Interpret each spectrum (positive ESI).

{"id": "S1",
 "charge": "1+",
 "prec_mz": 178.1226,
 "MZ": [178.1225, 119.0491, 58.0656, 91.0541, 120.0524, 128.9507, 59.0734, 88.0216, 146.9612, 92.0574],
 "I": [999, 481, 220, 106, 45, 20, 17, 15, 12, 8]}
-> Ion formula C11H16NO+; adduct and structure open. Likely class: Benzene and substituted derivatives. (p = 1.00). Eluted at 1.6 min.
Chance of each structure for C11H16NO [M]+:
34% (3-formylphenyl)methyl-trimethylazanium, C[N+](C)(C)Cc1cccc(C=O)c1
27% (2-formylphenyl)methyl-trimethylazanium, C[N+](C)(C)Cc1ccccc1C=O
16% trimethyl(phenacyl)azanium, C[N+](C)(C)CC(=O)c1ccccc1
4% (4-formylphenyl)methyl-trimethylazanium, C[N+](C)(C)Cc1ccc(C=O)cc1
19% something else
Peak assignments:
178.1225 C11H16NO+ precursor
119.0491 C8H7O+ (loss of C3H9N)
91.0541 C7H7+ (loss of C4H9NO)
58.0656 C3H8N+ (loss of C8H8O)

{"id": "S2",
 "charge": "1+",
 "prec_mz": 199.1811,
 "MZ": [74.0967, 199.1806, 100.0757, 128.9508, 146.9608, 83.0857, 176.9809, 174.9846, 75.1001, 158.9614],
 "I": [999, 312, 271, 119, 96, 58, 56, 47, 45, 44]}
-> C11H23N2O+; most likely C11H22N2O as [M+H]+. No structure assigned. Likely class: Organic carbonic acids and derivatives. (p = 0.96). Eluted at 1.2 min.
Chance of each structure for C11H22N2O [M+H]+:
45% 3-cyclohexyl-1,1-diethylurea, CCN(CC)C(=O)NC1CCCCC1
55% something else
Peak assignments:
199.1806 C11H23N2O+ precursor
100.0757 C5H10NO+ (loss of C6H13N)
83.0857 C6H11+ (loss of C5H12N2O)
74.0967 C4H12N+ (loss of C7H11NO)

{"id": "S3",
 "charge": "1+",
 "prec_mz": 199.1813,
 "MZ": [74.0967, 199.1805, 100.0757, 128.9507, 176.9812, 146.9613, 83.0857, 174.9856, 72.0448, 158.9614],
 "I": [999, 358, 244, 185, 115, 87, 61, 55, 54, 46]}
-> C11H23N2O+; most likely C11H22N2O as [M+H]+. No structure assigned. Likely class: Organic carbonic acids and derivatives. (p = 0.95). Eluted at 1.1 min.
Chance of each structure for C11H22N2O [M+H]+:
45% 3-cyclohexyl-1,1-diethylurea, CCN(CC)C(=O)NC1CCCCC1
55% something else
Peak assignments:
199.1805 C11H23N2O+ precursor
100.0757 C5H10NO+ (loss of C6H13N)
83.0857 C6H11+ (loss of C5H12N2O)
74.0967 C4H12N+ (loss of C7H11NO)
72.0448 C3H6NO+ (loss of C8H17N)

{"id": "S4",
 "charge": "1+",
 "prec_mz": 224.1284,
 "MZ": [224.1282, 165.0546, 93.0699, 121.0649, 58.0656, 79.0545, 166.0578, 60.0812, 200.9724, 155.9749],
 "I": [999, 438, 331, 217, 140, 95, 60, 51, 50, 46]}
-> Ion formula C12H18NO3+; adduct and structure open. (p = 1.00). Eluted at 1.6 min.
Peak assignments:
224.1282 C12H18NO3+ precursor
165.0546 C9H9O3+ (loss of C3H9N)
121.0649 C8H9O+ (loss of C4H9NO2)
93.0699 C7H9+ (loss of C5H9NO3)
79.0545 C6H7+ (loss of C6H11NO3)
60.0812 C3H10N+ (loss of C9H8O3)
58.0656 C3H8N+ (loss of C9H10O3)

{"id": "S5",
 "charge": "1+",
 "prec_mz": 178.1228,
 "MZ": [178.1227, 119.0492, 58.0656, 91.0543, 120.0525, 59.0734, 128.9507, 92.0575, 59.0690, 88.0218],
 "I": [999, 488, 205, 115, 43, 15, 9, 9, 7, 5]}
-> Ion formula C11H16NO+; adduct and structure open. Likely class: Benzene and substituted derivatives. (p = 1.00). Eluted at 1.4 min.
Chance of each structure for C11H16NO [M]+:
18% (3-formylphenyl)methyl-trimethylazanium, C[N+](C)(C)Cc1cccc(C=O)c1
18% (2-formylphenyl)methyl-trimethylazanium, C[N+](C)(C)Cc1ccccc1C=O
16% trimethyl(phenacyl)azanium, C[N+](C)(C)CC(=O)c1ccccc1
4% (4-formylphenyl)methyl-trimethylazanium, C[N+](C)(C)Cc1ccc(C=O)cc1
44% something else
Peak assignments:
178.1227 C11H16NO+ precursor
119.0492 C8H7O+ (loss of C3H9N)
91.0543 C7H7+ (loss of C4H9NO)
58.0656 C3H8N+ (loss of C8H8O)

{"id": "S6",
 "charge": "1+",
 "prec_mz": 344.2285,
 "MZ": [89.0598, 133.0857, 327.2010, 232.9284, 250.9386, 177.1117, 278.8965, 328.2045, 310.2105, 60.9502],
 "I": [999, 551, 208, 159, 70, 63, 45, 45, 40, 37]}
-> Best structure, with high confidence: heptaethylene glycol, OCCOCCOCCOCCOCCOCCOCCO (C14H30O8, [M+NH4]+). Likely class: Organooxygen compounds. (p = 0.94). Eluted at 1.6 min.
Chance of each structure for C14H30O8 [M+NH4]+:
94% heptaethylene glycol, OCCOCCOCCOCCOCCOCCOCCO
6% something else
Peak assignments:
327.2010 C14H31O8+ (loss of NH3)
177.1117 C8H17O4+ (piece *CCOCCOCCOCCO)
133.0857 C6H13O3+ (piece *CCOCCOCCO)
89.0598 C4H9O2+ (piece *CCOCCO)

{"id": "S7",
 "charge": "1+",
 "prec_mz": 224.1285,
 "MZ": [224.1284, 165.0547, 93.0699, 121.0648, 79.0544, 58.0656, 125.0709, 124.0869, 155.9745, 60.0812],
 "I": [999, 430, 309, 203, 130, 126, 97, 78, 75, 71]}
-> Ion formula C12H18NO3+; adduct and structure open. (p = 1.00). Eluted at 1.4 min.
Chance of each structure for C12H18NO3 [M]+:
10% tyrosine betaine, C[N+](C)(C)C(Cc1ccc(O)cc1)C(=O)O
5% C[N+](C)(C)CC(OC(=O)O)c1ccccc1 (in silico)
85% something else
Peak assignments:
224.1284 C12H18NO3+ precursor
165.0547 C9H9O3+ (loss of C3H9N)
121.0648 C8H9O+ (loss of C4H9NO2)
93.0699 C7H9+ (loss of C5H9NO3)
79.0544 C6H7+ (loss of C6H11NO3)
60.0812 C3H10N+ (loss of C9H8O3)
58.0656 C3H8N+ (loss of C9H10O3)

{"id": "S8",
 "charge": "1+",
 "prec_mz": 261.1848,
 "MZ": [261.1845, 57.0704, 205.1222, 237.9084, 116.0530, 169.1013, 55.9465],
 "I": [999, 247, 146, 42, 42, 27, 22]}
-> Ion formula C17H25O2+; adduct and structure open. (p = 0.99). Eluted at 1.2 min.
Chance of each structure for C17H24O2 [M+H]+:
5% 1-(3,5-ditert-butyl-4-hydroxyphenyl)prop-2-en-1-one, C=CC(=O)c1cc(C(C)(C)C)c(O)c(C(C)(C)C)c1
5% 3-(3,5-ditert-butyl-4-hydroxyphenyl)prop-2-enal, CC(C)(C)c1cc(C=CC=O)cc(C(C)(C)C)c1O
90% something else
Peak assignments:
261.1845 C17H25O2+ precursor
205.1222 C13H17O2+ (loss of C4H8)
57.0704 C4H9+

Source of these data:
Instrument: Q Exactive
Sample metadata: run type: blank
Study: ONR MouseStudy
Tags: Sleep Disruption
Repository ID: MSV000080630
